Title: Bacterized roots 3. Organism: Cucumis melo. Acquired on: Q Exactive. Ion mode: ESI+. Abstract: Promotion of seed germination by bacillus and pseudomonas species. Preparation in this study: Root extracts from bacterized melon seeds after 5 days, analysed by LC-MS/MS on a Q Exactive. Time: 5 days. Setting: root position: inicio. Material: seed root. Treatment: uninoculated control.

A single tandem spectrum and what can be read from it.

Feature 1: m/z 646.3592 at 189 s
- 646.3598 | 100 (precursor)
- 628.3488 | 10 (C35H50NO9+ (H2O lost))
- 481.2943 | 40 (C30H41O5+)
- 421.2714 | 4
- 369.2076 | 4 (C23H29O4+)
- 215.1275 | 4 (C11H19O4+)
- 185.1172 | 15 (C10H17O3+)
- 163.1118 | 4 (C11H15O+)
- 139.0754 | 5 (C8H11O2+)
- 137.0964 | 12 (C9H13O+)
- 123.0807 | 5 (C8H11O+)
- 111.0805 | 13 (C7H11O+)
- 97.0650 | 6 (C6H9O+)
- 89.0602 | 3
Assignment: Ion formula probably C35H52NO10+. Confidence 0.81.
